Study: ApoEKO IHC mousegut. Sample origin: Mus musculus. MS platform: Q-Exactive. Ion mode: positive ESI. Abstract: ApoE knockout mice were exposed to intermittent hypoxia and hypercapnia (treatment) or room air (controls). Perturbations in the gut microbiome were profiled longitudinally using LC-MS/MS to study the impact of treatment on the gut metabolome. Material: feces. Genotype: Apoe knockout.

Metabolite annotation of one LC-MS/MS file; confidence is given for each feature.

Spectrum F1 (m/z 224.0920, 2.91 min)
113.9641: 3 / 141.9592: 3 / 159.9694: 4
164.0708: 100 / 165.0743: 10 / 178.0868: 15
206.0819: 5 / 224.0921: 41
Composition C11H14NO4+; not identified further.
Assigned peaks: m/z 164.0708 C9H10NO2+ (C2H4O2 lost); m/z 178.0868 C10H12NO2+ (CH2O2 lost); m/z 206.0819 C11H12NO3+ (H2O lost); m/z 224.0921 C11H14NO4+ precursor

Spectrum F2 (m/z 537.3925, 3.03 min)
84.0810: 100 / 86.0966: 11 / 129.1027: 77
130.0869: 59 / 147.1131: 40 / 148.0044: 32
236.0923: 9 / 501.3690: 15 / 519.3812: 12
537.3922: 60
Ion C30H53N2O6+, likely [M+H]+ of C30H52N2O6; structure open. Likely class: Steroids and steroid derivatives.
Chance of each structure for C30H52N2O6 [M+H]+: Lys-bMCA, CC(CCC(=O)NC(CCCCN)C(=O)O)C1CCC2C3C(O)C(O)C4CC(O)CCC4(C)C3CCC12C (in silico) 7%; Lys-CA, CC(CCC(=O)NC(CCCCN)C(=O)O)C1CCC2C3C(O)CC4CC(O)CCC4(C)C3CC(O)C12C 5%; something else 88%
Assigned peaks: m/z 84.0810 C5H10N+; m/z 86.0966 C5H12N+; m/z 129.1027 C6H13N2O+; m/z 130.0869 C6H12NO2+; m/z 147.1131 C6H15N2O2+; m/z 236.0923 C12H14NO4+; m/z 501.3690 C30H49N2O4+ (2 H2O lost); m/z 519.3812 C30H51N2O5+ (H2O lost); m/z 537.3922 C30H53N2O6+ precursor

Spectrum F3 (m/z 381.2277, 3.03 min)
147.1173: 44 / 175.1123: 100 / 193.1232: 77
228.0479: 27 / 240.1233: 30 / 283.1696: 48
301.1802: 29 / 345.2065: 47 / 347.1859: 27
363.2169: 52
Tentative composition C21H33O6+.
Assigned peaks: m/z 147.1173 C11H15+; m/z 175.1123 C12H15O+; m/z 193.1232 C12H17O2+ (C9H16O4 lost); m/z 283.1696 C19H23O2+ (C2H10O4 lost); m/z 301.1802 C19H25O3+ (C2H8O3 lost); m/z 345.2065 C21H29O4+ (2 H2O lost); m/z 347.1859 C20H27O5+ (CH6O lost); m/z 363.2169 C21H31O5+ (H2O lost)

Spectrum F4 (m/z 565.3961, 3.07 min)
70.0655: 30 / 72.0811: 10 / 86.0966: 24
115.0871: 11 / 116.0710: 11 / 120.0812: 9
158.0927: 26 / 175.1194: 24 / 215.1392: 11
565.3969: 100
Tentative: Arg-CA (C30H52N4O6, [M+H]+), CC(CCC(=O)NC(CCCN=C(N)N)C(=O)O)C1CCC2C3C(O)CC4CC(O)CCC4(C)C3CC(O)C12C, or a close isomer.
Assigned peaks: m/z 70.0655 C4H8N+; m/z 72.0811 C4H10N+; m/z 115.0871 C5H11N2O+; m/z 116.0710 C5H10NO2+; m/z 158.0927 C6H12N3O2+; m/z 175.1194 C6H15N4O2+; m/z 565.3969 C30H53N4O6+ precursor

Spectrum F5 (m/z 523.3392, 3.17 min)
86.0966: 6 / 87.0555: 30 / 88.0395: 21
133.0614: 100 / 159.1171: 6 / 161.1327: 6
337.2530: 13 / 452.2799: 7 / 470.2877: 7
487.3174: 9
Ion C28H47N2O7+, likely [M+H]+ of C28H46N2O7; structure open. Likely class: Steroids and steroid derivatives.
Assigned peaks: m/z 86.0966 C5H12N+; m/z 87.0555 C3H7N2O+; m/z 88.0395 C3H6NO2+; m/z 133.0614 C4H9N2O3+; m/z 159.1171 C12H15+; m/z 161.1327 C12H17+; m/z 452.2799 C28H38NO4+ (H9NO3 lost); m/z 487.3174 C28H43N2O5+ (2 H2O lost)

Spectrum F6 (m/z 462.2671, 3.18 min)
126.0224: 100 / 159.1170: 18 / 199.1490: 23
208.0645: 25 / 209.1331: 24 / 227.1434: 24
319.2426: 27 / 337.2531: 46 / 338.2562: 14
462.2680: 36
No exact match. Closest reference: (((7a,12b)-7,12-dihydroxy-24-oxocholan-24-yl)amino)ethanesulfonic acid, CC(CCC(=O)NCCS(=O)(=O)O)C1CCC2C3C(O)CC4CCCCC4(C)C3CC(O)C12C ([M+H-2H2O]+ 464.2829), shifted by -2.0157 (-H2). Ion formula C26H40NO4S+. Treat the relationship as a lead only.
Assigned peaks: m/z 126.0224 C2H8NO3S+; m/z 159.1170 C12H15+; m/z 199.1490 C15H19+; m/z 208.0645 C7H14NO4S+; m/z 209.1331 C16H17+; m/z 227.1434 C16H19O+; m/z 319.2426 C24H31+ (C2H9NO4S lost); m/z 337.2531 C24H33O+ (C2H7NO3S lost); m/z 462.2680 C26H40NO4S+ precursor

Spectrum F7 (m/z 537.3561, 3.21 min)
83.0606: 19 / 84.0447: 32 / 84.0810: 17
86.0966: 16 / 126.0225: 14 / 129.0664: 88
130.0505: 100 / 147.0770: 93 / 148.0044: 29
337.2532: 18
C29H48N2O7, [M+H]+: Gln-CA or an isomer (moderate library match). CC(CCC(=O)NC(CCC(N)=O)C(=O)O)C1CCC2C3C(O)CC4CC(O)CCC4(C)C3CC(O)C12C.
Assigned peaks: m/z 83.0606 C4H7N2+; m/z 84.0447 C4H6NO+; m/z 84.0810 C5H10N+; m/z 129.0664 C5H9N2O2+; m/z 130.0505 C5H8NO3+; m/z 147.0770 C5H11N2O3+

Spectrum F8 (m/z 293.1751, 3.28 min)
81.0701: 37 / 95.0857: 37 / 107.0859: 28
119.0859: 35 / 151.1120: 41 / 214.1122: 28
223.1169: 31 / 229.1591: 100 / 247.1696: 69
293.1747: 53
Composition C17H25O4+; not identified further.
Assigned peaks: m/z 81.0701 C6H9+; m/z 95.0857 C7H11+ (C10H14O4 lost); m/z 107.0859 C8H11+ (C9H14O4 lost); m/z 119.0859 C9H11+ (C8H14O4 lost); m/z 151.1120 C10H15O+ (C7H10O3 lost); m/z 229.1591 C16H21O+ (CH2O2 + H2O lost); m/z 247.1696 C16H23O2+ (CH2O2 lost); m/z 293.1747 C17H25O4+ precursor

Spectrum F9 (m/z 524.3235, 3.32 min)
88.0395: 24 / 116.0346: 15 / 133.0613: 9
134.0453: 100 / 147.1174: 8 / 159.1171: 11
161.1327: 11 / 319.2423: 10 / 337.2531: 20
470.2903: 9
Ion C28H46NO8+, likely [M+H]+ of C28H45NO8; structure open.
Assigned peaks: m/z 88.0395 C3H6NO2+; m/z 116.0346 C4H6NO3+; m/z 134.0453 C4H8NO4+; m/z 147.1174 C11H15+; m/z 159.1171 C12H15+; m/z 161.1327 C12H17+; m/z 470.2903 C28H40NO5+ (3 H2O lost)

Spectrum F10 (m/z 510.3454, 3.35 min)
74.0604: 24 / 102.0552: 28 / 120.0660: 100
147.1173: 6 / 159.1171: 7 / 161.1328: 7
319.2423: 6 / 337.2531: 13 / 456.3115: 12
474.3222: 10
Ion C28H48NO7+, likely [M+H]+ of C28H47NO7; structure open. Likely class: Steroids and steroid derivatives.
Chance of each structure for C28H47NO7 [M+H]+: Thr-bMCA, CC(O)C(NC(=O)CCC(C)C1CCC2C3C(O)C(O)C4CC(O)CCC4(C)C3CCC12C)C(=O)O (in silico) 8%; Thr-CA, CC(O)C(NC(=O)CCC(C)C1CCC2C3C(O)CC4CC(O)CCC4(C)C3CC(O)C12C)C(=O)O 5%; something else 87%
Assigned peaks: m/z 74.0604 C3H8NO+; m/z 102.0552 C4H8NO2+; m/z 120.0660 C4H10NO3+; m/z 147.1173 C11H15+; m/z 159.1171 C12H15+; m/z 161.1328 C12H17+; m/z 456.3115 C28H42NO4+ (3 H2O lost); m/z 474.3222 C28H44NO5+ (2 H2O lost)

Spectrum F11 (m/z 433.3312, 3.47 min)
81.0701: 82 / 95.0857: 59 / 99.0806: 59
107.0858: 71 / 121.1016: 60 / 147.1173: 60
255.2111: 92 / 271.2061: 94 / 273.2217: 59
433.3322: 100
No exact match. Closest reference: 24-oxocholesterol (LMST01010133), CC(C)C(=O)CCC(C)C1CCC2C3CC=C4CC(O)CCC4(C)C3CCC12C ([M+H]+ 401.3414), shifted by +31.9898 (+O2). Likely C27H44O4, observed as [M+H]+. Treat the relationship as a lead only.
Assigned peaks: m/z 81.0701 C6H9+; m/z 95.0857 C7H11+; m/z 107.0858 C8H11+; m/z 121.1016 C9H13+; m/z 147.1173 C11H15+; m/z 255.2111 C19H27+ (C8H18O4 lost); m/z 271.2061 C19H27O+ (C8H18O3 lost); m/z 273.2217 C19H29O+ (C8H16O3 lost); m/z 433.3322 C27H45O4+ precursor

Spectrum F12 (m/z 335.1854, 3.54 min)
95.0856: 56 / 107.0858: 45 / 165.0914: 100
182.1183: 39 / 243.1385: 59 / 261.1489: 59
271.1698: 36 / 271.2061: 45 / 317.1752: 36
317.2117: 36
Composition C19H27O5+; not identified further.
Assigned peaks: m/z 95.0856 C7H11+; m/z 107.0858 C8H11+; m/z 165.0914 C10H13O2+ (C9H14O3 lost); m/z 243.1385 C16H19O2+ (C3H8O3 lost); m/z 261.1489 C16H21O3+ (C3H6O2 lost); m/z 271.1698 C18H23O2+ (CH2O2 + H2O lost); m/z 317.1752 C19H25O4+ (H2O lost)
